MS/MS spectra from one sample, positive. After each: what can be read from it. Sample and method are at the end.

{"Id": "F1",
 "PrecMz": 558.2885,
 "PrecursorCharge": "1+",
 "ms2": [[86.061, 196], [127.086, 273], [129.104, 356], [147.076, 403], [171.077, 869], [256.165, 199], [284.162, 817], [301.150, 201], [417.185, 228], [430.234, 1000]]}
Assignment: C23H40N7O9+; most likely C23H39N7O9 as [M+H]+. No structure assigned. Class: Carboxylic acids and derivatives. RT = 2.1 min.
Peak assignments: 86.061 = C4H8NO+; 127.086 = C6H11N2O+; 147.076 = C5H11N2O3+; 256.165 = C12H22N3O3+; 284.162 = C14H18N7+; 417.185 = C18H29N2O9+ (C5H11N5 lost); 430.234 = C21H30N6O4+•

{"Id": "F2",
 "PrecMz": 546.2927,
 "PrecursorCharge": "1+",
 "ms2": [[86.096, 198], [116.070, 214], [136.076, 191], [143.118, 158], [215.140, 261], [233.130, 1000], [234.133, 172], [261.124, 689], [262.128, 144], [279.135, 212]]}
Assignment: C27H40N5O7+; most likely C27H39N5O7 as [M+H]+. No structure assigned. Class: Polypeptides. RT = 2.5 min.
Peak assignments: 86.096 = C5H12N+; 116.070 = C5H10NO2+; 136.076 = C8H10NO+; 143.118 = C7H15N2O+; 215.140 = C10H19N2O3+; 233.130 = C13H17N2O2+; 261.124 = C14H17N2O3+; 279.135 = C17H17N3O+•

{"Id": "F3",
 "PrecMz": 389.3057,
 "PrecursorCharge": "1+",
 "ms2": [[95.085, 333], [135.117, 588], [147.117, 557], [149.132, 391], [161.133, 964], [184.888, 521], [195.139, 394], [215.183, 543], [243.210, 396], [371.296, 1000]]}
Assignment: Ion formula C25H41O3+; adduct and structure open. Class: Steroids and steroid derivatives. RT = 6.6 min.
Peak assignments: 95.085 = C7H11+; 135.117 = C10H15+; 147.117 = C11H15+; 149.132 = C11H17+; 161.133 = C12H17+; 195.139 = C12H19O2+ (C13H22O lost); 243.210 = C18H27+ (C7H14O3 lost); 371.296 = C25H39O2+ (H2O lost)

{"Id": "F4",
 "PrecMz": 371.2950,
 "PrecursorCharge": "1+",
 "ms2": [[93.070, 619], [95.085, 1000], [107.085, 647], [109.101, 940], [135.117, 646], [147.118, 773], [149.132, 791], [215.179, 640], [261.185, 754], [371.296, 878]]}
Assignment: Ion formula C25H39O2+; adduct and structure open. Class: Steroids and steroid derivatives. RT = 6.6 min.
Peak assignments: 93.070 = C7H9+; 95.085 = C7H11+; 107.085 = C8H11+; 109.101 = C8H13+; 135.117 = C10H15+; 149.132 = C11H17+; 215.179 = C16H23+ (C9H16O2 lost); 261.185 = C17H25O2+ (C8H14 lost); 371.296 = C25H39O2+ precursor

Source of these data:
Instrument: maXis
Study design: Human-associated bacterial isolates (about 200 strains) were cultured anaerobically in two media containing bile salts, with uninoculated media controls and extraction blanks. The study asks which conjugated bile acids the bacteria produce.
Run type: medium control
Extract: methanol
Method: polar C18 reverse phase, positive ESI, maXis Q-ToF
Strain: Propionibacterium acnes HL030PA2
Time: 72 h anaerobic incubation
Medium: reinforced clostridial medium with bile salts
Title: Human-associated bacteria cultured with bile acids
